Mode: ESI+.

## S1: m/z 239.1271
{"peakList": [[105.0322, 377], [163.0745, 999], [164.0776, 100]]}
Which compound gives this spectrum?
C13H19O4+; most likely C13H18O4 as [M+H]+. No structure assigned. Confidence 1.00. Retention 3.9 min.
Chance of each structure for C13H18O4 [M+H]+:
- 1-(2-hydroxypropoxy)propan-2-yl benzoate, CC(O)COCC(C)OC(=O)c1ccccc1, p=0.30
- 3-(3-hydroxypropoxy)propyl benzoate, O=C(OCCCOCCCO)c1ccccc1, p=0.12
- 2-(2-hydroxypropoxy)propyl benzoate, CC(O)COC(C)COC(=O)c1ccccc1, p=0.06
- 1-(1-hydroxypropan-2-yloxy)propan-2-yl benzoate, CC(CO)OCC(C)OC(=O)c1ccccc1, p=0.06
- 2-(1-hydroxypropan-2-yloxy)propyl benzoate, CC(CO)OC(C)COC(=O)c1ccccc1, p=0.03
- something else, p=0.43
Peaks:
- 105.0322 = C7H5O+
- 163.0745 = C10H11O2+

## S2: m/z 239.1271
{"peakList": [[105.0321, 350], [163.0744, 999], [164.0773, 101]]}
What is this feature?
C13H19O4+; most likely C13H18O4 as [M+H]+. No structure assigned. Confidence 1.00. Retention 3.9 min.
Chance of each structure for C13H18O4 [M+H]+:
- 1-(2-hydroxypropoxy)propan-2-yl benzoate, CC(O)COCC(C)OC(=O)c1ccccc1, p=0.30
- 3-(3-hydroxypropoxy)propyl benzoate, O=C(OCCCOCCCO)c1ccccc1, p=0.12
- 2-(2-hydroxypropoxy)propyl benzoate, CC(O)COC(C)COC(=O)c1ccccc1, p=0.06
- 1-(1-hydroxypropan-2-yloxy)propan-2-yl benzoate, CC(CO)OCC(C)OC(=O)c1ccccc1, p=0.06
- 2-(1-hydroxypropan-2-yloxy)propyl benzoate, CC(CO)OC(C)COC(=O)c1ccccc1, p=0.03
- something else, p=0.43
Peaks:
- 105.0321 = C7H5O+
- 163.0744 = C10H11O2+

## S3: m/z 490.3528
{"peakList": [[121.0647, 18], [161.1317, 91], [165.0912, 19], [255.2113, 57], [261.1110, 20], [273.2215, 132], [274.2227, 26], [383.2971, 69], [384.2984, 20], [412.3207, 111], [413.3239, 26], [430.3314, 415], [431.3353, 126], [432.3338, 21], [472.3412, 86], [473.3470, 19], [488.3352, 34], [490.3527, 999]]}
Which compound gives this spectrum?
C29H48NO5+; most likely C29H47NO5 as [M+H]+. No structure assigned. Confidence 0.94. Retention 3.9 min.
Chance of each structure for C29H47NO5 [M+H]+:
- CC(=O)OC1CC(CO)CNC12OC1CC3C4CCC5CC(O)CCC5(C)C4CCC3(C)C1C2C (in silico), p=0.15
- CC(=O)OC1CCC2(C)C(CCC3C2CCC2(C)C3CC3OC4(NCC(CO)CC4O)C(C)C32)C1 (in silico), p=0.03
- something else, p=0.82
Peaks:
- 121.0647 = C8H9O+
- 161.1317 = C12H17+
- 261.1110 = C15H17O4+
- 412.3207 = C27H42NO2+
- 430.3314 = C27H44NO3+
- 472.3412 = C29H46NO4+
- 490.3527 = C29H48NO5+ (precursor)

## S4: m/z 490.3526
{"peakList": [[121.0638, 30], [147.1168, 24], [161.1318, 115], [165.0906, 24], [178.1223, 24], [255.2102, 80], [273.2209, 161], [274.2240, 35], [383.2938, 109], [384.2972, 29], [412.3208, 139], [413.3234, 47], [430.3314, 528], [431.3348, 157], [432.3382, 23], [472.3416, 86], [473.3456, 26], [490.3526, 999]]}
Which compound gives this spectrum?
Composition C29H48NO5+; not identified further. Confidence 1.00. Retention 4.0 min.
Peaks:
- 121.0638 = C8H9O+
- 147.1168 = C11H15+
- 161.1318 = C12H17+
- 165.0906 = C10H13O2+
- 178.1223 = C11H16NO+
- 255.2102 = C19H27+
- 273.2209 = C19H29O+
- 383.2938 = C26H39O2+
- 412.3208 = C27H42NO2+
- 430.3314 = C27H44NO3+
- 472.3416 = C29H46NO4+
- 490.3526 = C29H48NO5+ (precursor)

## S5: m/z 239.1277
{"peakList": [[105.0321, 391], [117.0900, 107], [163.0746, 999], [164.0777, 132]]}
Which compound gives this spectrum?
C13H19O4+; most likely C13H18O4 as [M+H]+. No structure assigned. Confidence 1.00. Retention 4.0 min.
Chance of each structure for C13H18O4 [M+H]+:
- 1-(2-hydroxypropoxy)propan-2-yl benzoate, CC(O)COCC(C)OC(=O)c1ccccc1, p=0.30
- 3-(3-hydroxypropoxy)propyl benzoate, O=C(OCCCOCCCO)c1ccccc1, p=0.12
- 2-(2-hydroxypropoxy)propyl benzoate, CC(O)COC(C)COC(=O)c1ccccc1, p=0.06
- 1-(1-hydroxypropan-2-yloxy)propan-2-yl benzoate, CC(CO)OCC(C)OC(=O)c1ccccc1, p=0.06
- 2-(1-hydroxypropan-2-yloxy)propyl benzoate, CC(CO)OC(C)COC(=O)c1ccccc1, p=0.03
- something else, p=0.43
Peaks:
- 105.0321 = C7H5O+
- 117.0900 = C6H13O2+
- 163.0746 = C10H11O2+

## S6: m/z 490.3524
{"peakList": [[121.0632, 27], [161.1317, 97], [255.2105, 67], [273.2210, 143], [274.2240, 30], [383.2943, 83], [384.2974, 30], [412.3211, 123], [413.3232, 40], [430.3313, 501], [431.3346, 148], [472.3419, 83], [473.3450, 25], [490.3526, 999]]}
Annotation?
Composition C29H48NO5+; not identified further. Confidence 1.00. Retention 4.0 min.
Peaks:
- 121.0632 = C8H9O+
- 161.1317 = C12H17+
- 255.2105 = C19H27+
- 273.2210 = C19H29O+
- 383.2943 = C26H39O2+
- 412.3211 = C27H42NO2+
- 430.3313 = C27H44NO3+
- 472.3419 = C29H46NO4+
- 490.3526 = C29H48NO5+ (precursor)

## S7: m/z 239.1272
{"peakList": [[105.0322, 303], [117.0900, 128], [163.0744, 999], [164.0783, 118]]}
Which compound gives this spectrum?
C13H19O4+; most likely C13H18O4 as [M+H]+. No structure assigned. Class: Benzene and substituted derivatives. Confidence 1.00. Retention 4.0 min.
Chance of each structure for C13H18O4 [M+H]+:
- 1-(2-hydroxypropoxy)propan-2-yl benzoate, CC(O)COCC(C)OC(=O)c1ccccc1, p=0.30
- 3-(3-hydroxypropoxy)propyl benzoate, O=C(OCCCOCCCO)c1ccccc1, p=0.12
- 2-(2-hydroxypropoxy)propyl benzoate, CC(O)COC(C)COC(=O)c1ccccc1, p=0.06
- 1-(1-hydroxypropan-2-yloxy)propan-2-yl benzoate, CC(CO)OCC(C)OC(=O)c1ccccc1, p=0.06
- 2-(1-hydroxypropan-2-yloxy)propyl benzoate, CC(CO)OC(C)COC(=O)c1ccccc1, p=0.03
- something else, p=0.43
Peaks:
- 105.0322 = C7H5O+
- 117.0900 = C6H13O2+
- 163.0744 = C10H11O2+

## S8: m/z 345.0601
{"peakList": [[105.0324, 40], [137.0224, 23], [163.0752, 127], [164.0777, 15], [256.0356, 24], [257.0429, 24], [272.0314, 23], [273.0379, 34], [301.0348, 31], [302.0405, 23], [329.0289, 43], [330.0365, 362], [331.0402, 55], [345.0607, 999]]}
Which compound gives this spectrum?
C17H13O8+; most likely C17H12O8 as [M+H]+. No structure assigned. Confidence 0.95. Retention 4.1 min.
Chance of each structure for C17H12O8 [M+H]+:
- 5,3',4'-Trihydroxy-3-methoxy-6,7-methylenedioxyflavone, COc1c(-c2ccc(O)c(O)c2)oc2cc3c(c(O)c2c1=O)OCO3, p=0.48
- Wharangin, COc1c(-c2ccc(O)c(O)c2)oc2c3c(cc(O)c2c1=O)OCO3, p=0.06
- something else, p=0.46
Peaks:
- 105.0324 = C7H5O+
- 137.0224 = C7H5O3+
- 257.0429 = C14H9O5+
- 273.0379 = C14H9O6+
- 329.0289 = C16H9O8+
- 330.0365 = C16H10O8+•
- 345.0607 = C17H13O8+ (precursor)

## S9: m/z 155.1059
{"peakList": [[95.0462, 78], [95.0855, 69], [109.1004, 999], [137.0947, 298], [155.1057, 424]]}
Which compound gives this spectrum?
C9H15O2+; most likely C9H14O2 as [M+H]+. No structure assigned. Confidence 0.97. Retention 4.2 min.
Chance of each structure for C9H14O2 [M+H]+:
- 2-nonen-4-olide, CCCCCC1C=CC(=O)O1, p=0.26
- 2-butan-2-yl-2,3-dihydropyran-6-one, CCC(C)C1CC=CC(=O)O1, p=0.05
- 2-butyl-3-methyl-2H-furan-5-one, CCCCC1OC(=O)C=C1C, p=0.03
- something else, p=0.66
Peaks:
- 95.0855 = C7H11+
- 109.1004 = C8H13+
- 137.0947 = C9H13O+
- 155.1057 = C9H15O2+ (precursor)

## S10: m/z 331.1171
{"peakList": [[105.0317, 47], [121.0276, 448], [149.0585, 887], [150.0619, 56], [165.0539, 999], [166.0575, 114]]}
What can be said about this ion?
C18H19O6+; most likely C18H18O6 as [M+H]+. No structure assigned. Confidence 0.96. Retention 4.5 min.
Chance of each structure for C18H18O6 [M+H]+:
- O=C(OCCOCCOC(=O)c1ccc(O)cc1)c1ccccc1 (in silico), p=0.15
- O=C(OCCOCCOC(=O)c1ccccc1O)c1ccccc1 (in silico), p=0.03
- something else, p=0.82
Peaks:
- 121.0276 = C7H5O2+
- 149.0585 = C9H9O2+
- 165.0539 = C9H9O3+

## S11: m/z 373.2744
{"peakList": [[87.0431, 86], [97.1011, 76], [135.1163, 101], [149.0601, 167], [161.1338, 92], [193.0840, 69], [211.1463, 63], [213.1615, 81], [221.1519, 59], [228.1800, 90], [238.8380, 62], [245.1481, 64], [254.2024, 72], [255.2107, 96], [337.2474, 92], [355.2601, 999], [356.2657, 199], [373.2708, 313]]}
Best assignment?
Composition C24H37O3+; not identified further. Class: Steroids and steroid derivatives. Confidence 0.99. Retention 4.5 min.
Peaks:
- 87.0431 = C4H7O2+
- 97.1011 = C7H13+
- 135.1163 = C10H15+
- 193.0840 = C11H13O3+
- 211.1463 = C16H19+
- 213.1615 = C16H21+
- 221.1519 = C14H21O2+
- 255.2107 = C19H27+
- 355.2601 = C24H35O2+
- 373.2708 = C24H37O3+ (precursor)

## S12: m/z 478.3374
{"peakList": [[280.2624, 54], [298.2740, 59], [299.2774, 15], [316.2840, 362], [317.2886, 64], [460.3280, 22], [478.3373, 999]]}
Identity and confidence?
C24H48NO8+; most likely C24H47NO8 as [M+H]+. No structure assigned. Confidence 0.97. Retention 4.6 min.
Peaks:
- 280.2624 = C18H34NO+
- 298.2740 = C18H36NO2+
- 316.2840 = C18H38NO3+
- 478.3373 = C24H48NO8+ (precursor)

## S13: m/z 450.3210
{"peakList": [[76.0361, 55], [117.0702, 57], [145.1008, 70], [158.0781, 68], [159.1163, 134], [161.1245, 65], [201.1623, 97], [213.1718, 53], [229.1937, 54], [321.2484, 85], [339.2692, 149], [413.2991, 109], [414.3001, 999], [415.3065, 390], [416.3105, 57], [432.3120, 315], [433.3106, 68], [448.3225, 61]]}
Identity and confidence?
[M+H]+ of C26H43NO5: Glycoursodeoxycholic acid, CC(CCC(=O)NCC(=O)O)C1CCC2C3C(O)CC4CC(O)CCC4(C)C3CCC12C, or an isomer much like it. Confidence 0.91. Retention 4.6 min.
Peaks:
- 117.0702 = C9H9+
- 145.1008 = C11H13+
- 159.1163 = C12H15+
- 201.1623 = C15H21+
- 229.1937 = C17H25+
- 414.3001 = C26H40NO3+
- 415.3065 = C26H41NO3+•

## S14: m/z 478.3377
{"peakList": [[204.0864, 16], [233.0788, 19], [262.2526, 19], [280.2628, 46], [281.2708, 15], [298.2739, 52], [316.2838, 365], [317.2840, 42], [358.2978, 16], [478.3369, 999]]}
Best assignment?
C24H48NO8+; most likely C24H47NO8 as [M+H]+. No structure assigned. Confidence 0.93. Retention 4.7 min.
Peaks:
- 204.0864 = C8H14NO5+
- 233.0788 = C13H13O4+
- 262.2526 = C18H32N+
- 280.2628 = C18H34NO+
- 298.2739 = C18H36NO2+
- 316.2838 = C18H38NO3+
- 317.2840 = C22H37O+
- 478.3369 = C24H48NO8+ (precursor)

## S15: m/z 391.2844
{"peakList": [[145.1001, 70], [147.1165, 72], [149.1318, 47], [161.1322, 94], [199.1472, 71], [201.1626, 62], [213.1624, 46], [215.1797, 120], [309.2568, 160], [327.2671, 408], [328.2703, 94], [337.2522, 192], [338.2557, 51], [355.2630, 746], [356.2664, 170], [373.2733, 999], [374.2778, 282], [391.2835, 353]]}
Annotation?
[M+H]+ of C24H38O4. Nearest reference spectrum 12-Ketolithocholic acid, CC(CCC(=O)O)C1CCC2C3CCC4CC(O)CCC4(C)C3CC(=O)C12C; the fit is partial, so an isomer is as likely. Retention 4.7 min.
Peaks:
- 145.1001 = C11H13+
- 147.1165 = C11H15+
- 149.1318 = C11H17+
- 161.1322 = C12H17+
- 199.1472 = C15H19+
- 201.1626 = C15H21+
- 213.1624 = C16H21+
- 309.2568 = C23H33+
- 327.2671 = C23H35O+
- 337.2522 = C24H33O+
- 355.2630 = C24H35O2+
- 373.2733 = C24H37O3+
- 391.2835 = C24H39O4+ (precursor)

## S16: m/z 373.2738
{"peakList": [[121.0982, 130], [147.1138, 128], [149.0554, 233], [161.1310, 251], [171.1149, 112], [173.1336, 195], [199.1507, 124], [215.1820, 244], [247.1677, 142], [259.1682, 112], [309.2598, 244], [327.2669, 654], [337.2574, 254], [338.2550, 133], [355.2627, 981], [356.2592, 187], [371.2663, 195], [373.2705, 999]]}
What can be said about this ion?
Composition C24H37O3+; not identified further. Confidence 1.00. Retention 4.7 min.
Peaks:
- 161.1310 = C12H17+
- 171.1149 = C13H15+
- 247.1677 = C16H23O2+
- 259.1682 = C17H23O2+
- 327.2669 = C23H35O+
- 355.2627 = C24H35O2+

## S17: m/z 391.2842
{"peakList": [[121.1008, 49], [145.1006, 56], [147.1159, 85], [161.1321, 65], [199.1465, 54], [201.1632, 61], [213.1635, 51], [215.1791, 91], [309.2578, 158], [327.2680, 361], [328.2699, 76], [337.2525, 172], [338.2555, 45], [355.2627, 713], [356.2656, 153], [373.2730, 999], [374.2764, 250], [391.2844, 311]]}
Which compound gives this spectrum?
Level 3: C24H38O4 | [M+H]+ | 12-Ketolithocholic acid or isomer | CC(CCC(=O)O)C1CCC2C3CCC4CC(O)CCC4(C)C3CC(=O)C12C. Retention 4.8 min.
Peaks:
- 121.1008 = C9H13+
- 145.1006 = C11H13+
- 147.1159 = C11H15+
- 161.1321 = C12H17+
- 199.1465 = C15H19+
- 201.1632 = C15H21+
- 213.1635 = C16H21+
- 215.1791 = C16H23+
- 327.2680 = C23H35O+
- 337.2525 = C24H33O+
- 355.2627 = C24H35O2+
- 373.2730 = C24H37O3+
- 391.2844 = C24H39O4+ (precursor)

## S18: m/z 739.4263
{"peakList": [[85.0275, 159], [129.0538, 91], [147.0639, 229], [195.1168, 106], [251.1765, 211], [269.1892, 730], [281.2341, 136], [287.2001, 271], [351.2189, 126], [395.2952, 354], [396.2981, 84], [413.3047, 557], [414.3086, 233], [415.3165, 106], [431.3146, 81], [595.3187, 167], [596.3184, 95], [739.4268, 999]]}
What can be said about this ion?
Composition C39H63O13+; not identified further. Class: Steroids and steroid derivatives. Confidence 0.91. Retention 4.8 min.
Peaks:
- 85.0275 = C4H5O2+
- 129.0538 = C6H9O3+
- 147.0639 = C6H11O4+
- 195.1168 = C15H15+
- 269.1892 = C19H25O+
- 287.2001 = C19H27O2+
- 413.3047 = C27H41O3+
- 415.3165 = C27H43O3+
- 431.3146 = C27H43O4+
- 596.3184 = C31H48O11+•
- 739.4268 = C39H63O13+ (precursor)

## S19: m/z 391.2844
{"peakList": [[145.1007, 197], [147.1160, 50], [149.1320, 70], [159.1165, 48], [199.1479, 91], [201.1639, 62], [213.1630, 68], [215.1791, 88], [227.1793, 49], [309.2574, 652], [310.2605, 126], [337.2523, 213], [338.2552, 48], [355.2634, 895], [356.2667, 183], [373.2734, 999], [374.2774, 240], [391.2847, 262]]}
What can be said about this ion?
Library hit: 12-Ketolithocholic acid; C24H38O4; [M+H]+; CC(CCC(=O)O)C1CCC2C3CCC4CC(O)CCC4(C)C3CC(=O)C12C. Retention 4.9 min.
Peaks:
- 145.1007 = C11H13+
- 149.1320 = C11H17+
- 199.1479 = C15H19+
- 213.1630 = C16H21+
- 215.1791 = C16H23+
- 227.1793 = C17H23+
- 309.2574 = C23H33+
- 337.2523 = C24H33O+
- 373.2734 = C24H37O3+
- 391.2847 = C24H39O4+ (precursor)

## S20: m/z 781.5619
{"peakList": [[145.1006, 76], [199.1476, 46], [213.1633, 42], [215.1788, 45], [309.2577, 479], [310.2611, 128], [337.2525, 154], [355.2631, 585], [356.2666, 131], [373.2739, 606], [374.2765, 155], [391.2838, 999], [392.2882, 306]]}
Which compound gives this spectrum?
Composition C48H77O8+; not identified further. Confidence 1.00. Retention 4.9 min.
Peaks:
- 145.1006 = C11H13+
- 199.1476 = C15H19+
- 213.1633 = C16H21+
- 215.1788 = C16H23+
- 309.2577 = C23H33+
- 337.2525 = C24H33O+
- 355.2631 = C24H35O2+
- 373.2739 = C24H37O3+
- 391.2838 = C24H39O4+

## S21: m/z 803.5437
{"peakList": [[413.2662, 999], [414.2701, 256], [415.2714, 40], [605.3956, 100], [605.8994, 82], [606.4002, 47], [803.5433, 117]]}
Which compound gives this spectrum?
Composition C48H76NaO8+; not identified further. Confidence 1.00. Retention 4.9 min.
Peaks:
- 605.3956 = C33H58NaO8+
- 803.5433 = C48H76NaO8+ (precursor)

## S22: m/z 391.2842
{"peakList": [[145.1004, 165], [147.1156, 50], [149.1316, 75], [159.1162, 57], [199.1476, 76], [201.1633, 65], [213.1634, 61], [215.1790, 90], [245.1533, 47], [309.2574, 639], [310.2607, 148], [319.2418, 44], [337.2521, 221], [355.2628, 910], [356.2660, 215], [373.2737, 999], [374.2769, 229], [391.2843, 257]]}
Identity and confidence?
C24H38O4, seen as [M+H]+. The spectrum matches 12-Ketolithocholic acid, CC(CCC(=O)O)C1CCC2C3CCC4CC(O)CCC4(C)C3CC(=O)C12C (MSI level 2). Retention 5.0 min.
Peaks:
- 145.1004 = C11H13+
- 149.1316 = C11H17+
- 199.1476 = C15H19+
- 201.1633 = C15H21+
- 213.1634 = C16H21+
- 215.1790 = C16H23+
- 245.1533 = C16H21O2+
- 309.2574 = C23H33+
- 319.2418 = C24H31+
- 337.2521 = C24H33O+
- 355.2628 = C24H35O2+
- 373.2737 = C24H37O3+
- 391.2843 = C24H39O4+ (precursor)

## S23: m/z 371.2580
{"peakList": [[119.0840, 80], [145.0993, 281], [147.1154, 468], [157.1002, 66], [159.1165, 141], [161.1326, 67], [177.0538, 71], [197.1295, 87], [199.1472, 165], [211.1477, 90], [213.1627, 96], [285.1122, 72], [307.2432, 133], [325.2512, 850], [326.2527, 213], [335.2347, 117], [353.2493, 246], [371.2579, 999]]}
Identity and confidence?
Composition C24H35O3+; not identified further. Confidence 1.00. Retention 5.0 min.
Chance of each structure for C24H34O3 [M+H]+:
- CC(CCC(=O)O)C1CCC2C3C=CC4C=CCCC4(C)C3CC(=O)C12C (in silico), p=0.10
- 3-Oxo-5beta-chola-8(14),11-dien-24-oic Acid, CC(CCC(=O)O)C1CCC2=C3CCC4CC(=O)CCC4(C)C3C=CC21C, p=0.04
- something else, p=0.86
Peaks:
- 119.0840 = C9H11+
- 147.1154 = C11H15+
- 157.1002 = C12H13+
- 159.1165 = C12H15+
- 177.0538 = C10H9O3+
- 199.1472 = C15H19+
- 211.1477 = C16H19+
- 213.1627 = C16H21+
- 325.2512 = C23H33O+
- 335.2347 = C24H31O+
- 371.2579 = C24H35O3+ (precursor)

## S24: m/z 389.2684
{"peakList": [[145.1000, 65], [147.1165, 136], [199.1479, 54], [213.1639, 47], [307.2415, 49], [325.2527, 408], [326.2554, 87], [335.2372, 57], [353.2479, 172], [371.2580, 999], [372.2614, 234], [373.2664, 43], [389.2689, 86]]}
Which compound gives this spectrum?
Composition C24H37O4+; not identified further. Class: Steroids and steroid derivatives. Confidence 1.00. Retention 5.0 min.
Peaks:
- 145.1000 = C11H13+
- 147.1165 = C11H15+
- 199.1479 = C15H19+
- 307.2415 = C23H31+
- 325.2527 = C23H33O+
- 371.2580 = C24H35O3+
- 389.2689 = C24H37O4+ (precursor)

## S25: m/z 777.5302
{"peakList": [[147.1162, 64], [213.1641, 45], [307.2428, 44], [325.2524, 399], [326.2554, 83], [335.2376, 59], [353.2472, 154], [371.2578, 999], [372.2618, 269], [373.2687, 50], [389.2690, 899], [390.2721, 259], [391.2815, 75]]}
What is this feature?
Composition C48H73O8+; not identified further. Class: Steroids and steroid derivatives. Confidence 1.00. Retention 5.0 min.
Peaks:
- 147.1162 = C11H15+
- 325.2524 = C23H33O+
- 353.2472 = C24H33O2+
- 371.2578 = C24H35O3+
- 391.2815 = C24H39O4+

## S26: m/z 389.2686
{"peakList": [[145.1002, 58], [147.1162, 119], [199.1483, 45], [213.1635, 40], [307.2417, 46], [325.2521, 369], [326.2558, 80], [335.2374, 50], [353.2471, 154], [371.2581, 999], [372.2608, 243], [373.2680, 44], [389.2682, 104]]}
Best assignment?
Composition C24H37O4+; not identified further. Confidence 1.00. Retention 5.0 min.
Peaks:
- 145.1002 = C11H13+
- 147.1162 = C11H15+
- 213.1635 = C16H21+
- 307.2417 = C23H31+
- 325.2521 = C23H33O+
- 353.2471 = C24H33O2+
- 371.2581 = C24H35O3+
- 389.2682 = C24H37O4+ (precursor)

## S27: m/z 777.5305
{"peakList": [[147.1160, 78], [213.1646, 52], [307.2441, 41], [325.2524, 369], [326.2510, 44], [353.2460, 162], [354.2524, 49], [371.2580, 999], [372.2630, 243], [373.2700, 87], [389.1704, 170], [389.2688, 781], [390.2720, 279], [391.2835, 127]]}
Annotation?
Composition C48H73O8+; not identified further. Confidence 1.00. Retention 5.0 min.
Peaks:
- 147.1160 = C11H15+
- 325.2524 = C23H33O+
- 353.2460 = C24H33O2+
- 371.2580 = C24H35O3+
- 373.2700 = C24H37O3+
- 389.1704 = C25H25O4+
- 389.2688 = C24H37O4+
- 391.2835 = C24H39O4+

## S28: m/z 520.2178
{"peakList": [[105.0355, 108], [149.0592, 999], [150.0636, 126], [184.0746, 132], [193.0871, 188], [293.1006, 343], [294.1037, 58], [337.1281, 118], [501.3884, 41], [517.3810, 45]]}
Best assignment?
C26H34NO10+; most likely C26H30O10 as [M+NH4]+. No structure assigned. Confidence 0.92. Retention 5.4 min.
Chance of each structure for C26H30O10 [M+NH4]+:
- O=C(CCC(=O)OCCOCCOC(=O)c1ccccc1)OCCOCCOC(=O)c1ccccc1 (in silico), p=0.23
- something else, p=0.77
Peaks:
- 149.0592 = C9H9O2+
- 184.0746 = C12H10NO+
- 193.0871 = C14H11N+•
- 293.1006 = C15H17O6+
- 337.1281 = C17H21O7+

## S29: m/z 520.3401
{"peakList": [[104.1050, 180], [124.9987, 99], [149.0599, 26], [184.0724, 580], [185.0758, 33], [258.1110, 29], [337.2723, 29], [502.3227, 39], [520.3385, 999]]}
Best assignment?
Lipid: LPC 18:2 (C26H50NO7P, [M+H]+). Retention 5.6 min.
Peaks:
- 124.9987 = C2H6O4P+
- 149.0599 = C9H9O2+
- 184.0724 = C5H15NO4P+
- 258.1110 = C15H16NO3+
- 337.2723 = C21H37O3+
- 520.3385 = C26H51NO7P+ (precursor)

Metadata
Sample origin: Homo sapiens
Acquired on: maXis
Run details: material: feces
Data set: Danone fermentation study
Accession: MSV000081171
